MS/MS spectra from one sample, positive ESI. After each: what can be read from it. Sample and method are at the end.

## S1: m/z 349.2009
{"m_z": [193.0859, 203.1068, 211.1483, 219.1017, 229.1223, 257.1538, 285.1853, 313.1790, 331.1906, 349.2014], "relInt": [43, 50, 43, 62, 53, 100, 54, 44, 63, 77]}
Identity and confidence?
Likely formula C20H28O5 ([M+H]+, ion C20H29O5+). Confidence 0.87. tR 8.8 min.
Peak formulas, by exact mass: 193.0859 C11H13O3+; 203.1068 C13H15O2+; 211.1483 C16H19+; 219.1017 C13H15O3+; 229.1223 C15H17O2+; 257.1538 C17H21O2+; 285.1853 C19H25O2+; 331.1906 C20H27O4+; 349.2014 C20H29O5+ precursor

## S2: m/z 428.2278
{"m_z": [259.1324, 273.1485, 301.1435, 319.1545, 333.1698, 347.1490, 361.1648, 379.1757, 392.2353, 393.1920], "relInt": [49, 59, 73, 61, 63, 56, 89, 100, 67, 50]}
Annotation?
Likely formula C21H30O8 ([M+NH4]+, ion C21H34NO8+). Confidence 0.97. tR 8.6 min.
Peak formulas, by exact mass: 301.1435 C18H21O4+; 319.1545 C18H23O5+; 333.1698 C19H25O5+; 347.1490 C19H23O6+; 361.1648 C20H25O6+; 379.1757 C20H27O7+; 393.1920 C21H29O7+

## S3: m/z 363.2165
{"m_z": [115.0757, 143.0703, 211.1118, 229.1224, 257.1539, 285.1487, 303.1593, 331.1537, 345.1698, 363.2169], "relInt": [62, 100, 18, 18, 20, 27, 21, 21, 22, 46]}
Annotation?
Ion formula C21H31O5+; adduct and structure open. Confidence 1.00. tR 8.5 min.
Peak formulas, by exact mass: 115.0757 C6H11O2+; 143.0703 C7H11O3+; 229.1224 C15H17O2+; 257.1539 C17H21O2+; 285.1487 C18H21O3+; 303.1593 C18H23O4+; 363.2169 C21H31O5+ precursor

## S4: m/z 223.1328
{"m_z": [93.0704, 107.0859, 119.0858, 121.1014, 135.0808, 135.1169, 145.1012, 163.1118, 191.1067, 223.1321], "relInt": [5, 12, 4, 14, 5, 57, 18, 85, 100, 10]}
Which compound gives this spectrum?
Ion formula C13H19O3+; adduct and structure open. Confidence 1.00. tR 8.4 min.
Peak formulas, by exact mass: 93.0704 C7H9+; 107.0859 C8H11+; 119.0858 C9H11+; 121.1014 C9H13+; 135.0808 C9H11O+; 135.1169 C10H15+; 145.1012 C11H13+; 163.1118 C11H15O+; 191.1067 C12H15O2+; 223.1321 C13H19O3+ precursor

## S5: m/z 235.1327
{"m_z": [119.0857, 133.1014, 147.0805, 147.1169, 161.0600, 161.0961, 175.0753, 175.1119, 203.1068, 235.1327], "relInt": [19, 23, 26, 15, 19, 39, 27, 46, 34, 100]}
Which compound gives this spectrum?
Ion formula C14H19O3+; adduct and structure open. Confidence 1.00. tR 8.4 min.
Peak formulas, by exact mass: 119.0857 C9H11+; 133.1014 C10H13+; 147.0805 C10H11O+; 147.1169 C11H15+; 161.0600 C10H9O2+; 161.0961 C11H13O+; 175.0753 C11H11O2+; 175.1119 C12H15O+; 203.1068 C13H15O2+; 235.1327 C14H19O3+ precursor

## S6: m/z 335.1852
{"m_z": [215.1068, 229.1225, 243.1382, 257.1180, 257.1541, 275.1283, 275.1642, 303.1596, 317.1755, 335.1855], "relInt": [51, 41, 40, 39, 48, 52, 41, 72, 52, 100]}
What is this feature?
Ion formula C19H27O5+; adduct and structure open. Confidence 1.00. tR 8.5 min.
Peak formulas, by exact mass: 215.1068 C14H15O2+; 229.1225 C15H17O2+; 243.1382 C16H19O2+; 257.1180 C16H17O3+; 257.1541 C17H21O2+; 275.1283 C16H19O4+; 275.1642 C17H23O3+; 303.1596 C18H23O4+; 317.1755 C19H25O4+; 335.1855 C19H27O5+ precursor

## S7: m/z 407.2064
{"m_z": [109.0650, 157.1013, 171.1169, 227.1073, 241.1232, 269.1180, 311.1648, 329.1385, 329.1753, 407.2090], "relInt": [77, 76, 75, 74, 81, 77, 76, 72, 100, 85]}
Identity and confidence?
Likely formula C22H30O7 ([M+H]+, ion C22H31O7+). Confidence 0.87. tR 8.4 min.
Peak formulas, by exact mass: 109.0650 C7H9O+; 157.1013 C12H13+; 171.1169 C13H15+; 227.1073 C15H15O2+; 241.1232 C16H17O2+; 311.1648 C20H23O3+; 329.1385 C19H21O5+; 329.1753 C20H25O4+; 407.2090 C22H31O7+ precursor

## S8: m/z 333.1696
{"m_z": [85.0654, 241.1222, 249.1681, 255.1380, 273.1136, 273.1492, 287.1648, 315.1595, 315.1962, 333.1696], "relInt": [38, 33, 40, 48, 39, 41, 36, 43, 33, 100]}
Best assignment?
Ion formula C19H25O5+; adduct and structure open. Confidence 0.98. tR 8.5 min.
Peak formulas, by exact mass: 85.0654 C5H9O+; 241.1222 C16H17O2+; 255.1380 C17H19O2+; 273.1136 C16H17O4+; 273.1492 C17H21O3+; 287.1648 C18H23O3+; 315.1595 C19H23O4+; 333.1696 C19H25O5+ precursor

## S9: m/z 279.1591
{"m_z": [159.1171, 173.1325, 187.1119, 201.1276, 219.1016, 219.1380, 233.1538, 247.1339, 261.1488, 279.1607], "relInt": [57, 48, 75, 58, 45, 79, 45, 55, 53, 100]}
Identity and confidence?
Ion formula C16H23O4+; adduct and structure open. Confidence 1.00. tR 8.8 min.
Peak formulas, by exact mass: 159.1171 C12H15+; 173.1325 C13H17+; 187.1119 C13H15O+; 201.1276 C14H17O+; 219.1016 C13H15O3+; 219.1380 C14H19O2+; 233.1538 C15H21O2+; 247.1339 C15H19O3+; 261.1488 C16H21O3+; 279.1607 C16H23O4+ precursor

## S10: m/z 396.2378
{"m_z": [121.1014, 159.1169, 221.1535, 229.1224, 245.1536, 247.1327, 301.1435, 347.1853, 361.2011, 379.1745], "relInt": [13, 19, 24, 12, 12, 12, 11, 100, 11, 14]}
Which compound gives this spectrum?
Likely formula C21H30O6 ([M+NH4]+, ion C21H34NO6+). Confidence 0.97. tR 8.6 min.
Peak formulas, by exact mass: 121.1014 C9H13+; 159.1169 C12H15+; 221.1535 C14H21O2+; 245.1536 C16H21O2+; 247.1327 C15H19O3+; 301.1435 C18H21O4+; 347.1853 C20H27O5+; 361.2011 C21H29O5+

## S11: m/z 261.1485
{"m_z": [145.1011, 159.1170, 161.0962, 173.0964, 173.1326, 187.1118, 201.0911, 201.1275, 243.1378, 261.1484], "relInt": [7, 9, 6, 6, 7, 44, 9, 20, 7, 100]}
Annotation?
Ion formula C16H21O3+; adduct and structure open. Confidence 1.00. tR 8.6 min.
Peak formulas, by exact mass: 145.1011 C11H13+; 159.1170 C12H15+; 161.0962 C11H13O+; 173.0964 C12H13O+; 173.1326 C13H17+; 187.1118 C13H15O+; 201.0911 C13H13O2+; 201.1275 C14H17O+; 243.1378 C16H19O2+; 261.1484 C16H21O3+ precursor

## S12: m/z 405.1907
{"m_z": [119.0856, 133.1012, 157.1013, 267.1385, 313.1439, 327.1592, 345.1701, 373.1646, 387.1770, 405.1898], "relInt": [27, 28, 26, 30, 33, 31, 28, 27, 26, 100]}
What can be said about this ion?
Ion formula C22H29O7+; adduct and structure open. Confidence 1.00. tR 8.8 min.
Peak formulas, by exact mass: 119.0856 C9H11+; 133.1012 C10H13+; 157.1013 C12H13+; 267.1385 C18H19O2+; 313.1439 C19H21O4+; 327.1592 C20H23O4+; 345.1701 C20H25O5+; 373.1646 C21H25O6+; 405.1898 C22H29O7+ precursor

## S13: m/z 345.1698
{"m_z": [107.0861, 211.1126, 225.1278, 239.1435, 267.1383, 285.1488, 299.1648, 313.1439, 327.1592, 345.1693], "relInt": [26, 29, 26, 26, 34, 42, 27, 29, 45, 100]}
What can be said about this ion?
Ion formula C20H25O5+; adduct and structure open. Confidence 1.00. tR 8.8 min.
Peak formulas, by exact mass: 107.0861 C8H11+; 211.1126 C15H15O+; 225.1278 C16H17O+; 239.1435 C17H19O+; 267.1383 C18H19O2+; 285.1488 C18H21O3+; 299.1648 C19H23O3+; 313.1439 C19H21O4+; 327.1592 C20H23O4+; 345.1693 C20H25O5+ precursor

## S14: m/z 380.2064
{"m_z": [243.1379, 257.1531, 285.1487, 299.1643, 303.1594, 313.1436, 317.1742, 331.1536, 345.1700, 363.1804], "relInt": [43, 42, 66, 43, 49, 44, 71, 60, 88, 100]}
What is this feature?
Ion formula C20H30NO6+; adduct and structure open. Confidence 1.00. tR 8.5 min.
Peak formulas, by exact mass: 243.1379 C16H19O2+; 285.1487 C18H21O3+; 299.1643 C19H23O3+; 303.1594 C18H23O4+; 313.1436 C19H21O4+; 345.1700 C20H25O5+; 363.1804 C20H27O6+

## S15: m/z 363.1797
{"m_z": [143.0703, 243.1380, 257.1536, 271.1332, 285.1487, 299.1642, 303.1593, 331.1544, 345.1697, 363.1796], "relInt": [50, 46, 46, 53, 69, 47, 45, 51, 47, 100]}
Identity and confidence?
Ion formula C20H27O6+; adduct and structure open. Confidence 1.00. tR 8.6 min.
Peak formulas, by exact mass: 143.0703 C7H11O3+; 243.1380 C16H19O2+; 257.1536 C17H21O2+; 271.1332 C17H19O3+; 285.1487 C18H21O3+; 299.1642 C19H23O3+; 303.1593 C18H23O4+; 331.1544 C19H23O5+; 345.1697 C20H25O5+; 363.1796 C20H27O6+ precursor

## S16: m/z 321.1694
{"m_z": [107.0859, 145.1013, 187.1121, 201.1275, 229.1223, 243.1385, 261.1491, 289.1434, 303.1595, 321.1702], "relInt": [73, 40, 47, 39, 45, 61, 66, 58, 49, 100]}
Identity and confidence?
Ion formula C18H25O5+; adduct and structure open. Confidence 0.99. tR 8.6 min.
Peak formulas, by exact mass: 107.0859 C8H11+; 145.1013 C11H13+; 187.1121 C13H15O+; 201.1275 C14H17O+; 229.1223 C15H17O2+; 243.1385 C16H19O2+; 261.1491 C16H21O3+; 289.1434 C17H21O4+; 303.1595 C18H23O4+; 321.1702 C18H25O5+ precursor

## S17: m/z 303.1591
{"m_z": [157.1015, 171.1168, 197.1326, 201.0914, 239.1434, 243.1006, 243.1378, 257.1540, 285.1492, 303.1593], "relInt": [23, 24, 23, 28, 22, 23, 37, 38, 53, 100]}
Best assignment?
Ion formula C18H23O4+; adduct and structure open. Confidence 1.00. tR 8.7 min.
Peak formulas, by exact mass: 157.1015 C12H13+; 171.1168 C13H15+; 197.1326 C15H17+; 201.0914 C13H13O2+; 239.1434 C17H19O+; 243.1378 C16H19O2+; 257.1540 C17H21O2+; 285.1492 C18H21O3+; 303.1593 C18H23O4+ precursor

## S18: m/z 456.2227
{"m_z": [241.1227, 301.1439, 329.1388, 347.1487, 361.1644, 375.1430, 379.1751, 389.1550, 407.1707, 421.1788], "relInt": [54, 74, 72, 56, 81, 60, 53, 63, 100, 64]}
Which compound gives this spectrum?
Likely formula C22H30O9 ([M+NH4]+, ion C22H34NO9+). Confidence 0.90. tR 8.4 min.
Peak formulas, by exact mass: 241.1227 C16H17O2+; 329.1388 C19H21O5+; 379.1751 C20H27O7+; 407.1707 C21H27O8+

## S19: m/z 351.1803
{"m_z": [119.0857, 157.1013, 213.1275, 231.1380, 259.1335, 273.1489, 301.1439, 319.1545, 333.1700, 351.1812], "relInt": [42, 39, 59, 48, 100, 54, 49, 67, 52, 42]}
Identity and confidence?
Ion formula C19H27O6+; adduct and structure open. Confidence 1.00. tR 8.5 min.
Peak formulas, by exact mass: 119.0857 C9H11+; 157.1013 C12H13+; 213.1275 C15H17O+; 231.1380 C15H19O2+; 259.1335 C16H19O3+; 273.1489 C17H21O3+; 301.1439 C18H21O4+; 319.1545 C18H23O5+; 333.1700 C19H25O5+; 351.1812 C19H27O6+ precursor

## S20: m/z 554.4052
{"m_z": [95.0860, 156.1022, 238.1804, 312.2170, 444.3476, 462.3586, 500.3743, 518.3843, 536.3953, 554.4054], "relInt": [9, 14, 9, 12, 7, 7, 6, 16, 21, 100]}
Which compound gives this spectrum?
Likely formula C31H55NO7 ([M+H]+, ion C31H56NO7+). Confidence 0.86. tR 8.4 min.
Peak formulas, by exact mass: 95.0860 C7H11+; 156.1022 C8H14NO2+; 238.1804 C14H24NO2+; 312.2170 C17H30NO4+; 444.3476 C28H46NO3+; 462.3586 C28H48NO4+; 500.3743 C31H50NO4+; 518.3843 C31H52NO5+; 536.3953 C31H54NO6+; 554.4054 C31H56NO7+ precursor

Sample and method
Source given for the study: environmental samples
MS platform: Q Exactive
Preparation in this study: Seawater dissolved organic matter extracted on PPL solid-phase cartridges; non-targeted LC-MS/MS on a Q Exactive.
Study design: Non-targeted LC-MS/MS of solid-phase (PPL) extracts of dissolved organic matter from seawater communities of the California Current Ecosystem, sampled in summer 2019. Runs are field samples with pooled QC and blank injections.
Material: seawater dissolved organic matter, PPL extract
Extract: PPL solid-phase extraction
Setting: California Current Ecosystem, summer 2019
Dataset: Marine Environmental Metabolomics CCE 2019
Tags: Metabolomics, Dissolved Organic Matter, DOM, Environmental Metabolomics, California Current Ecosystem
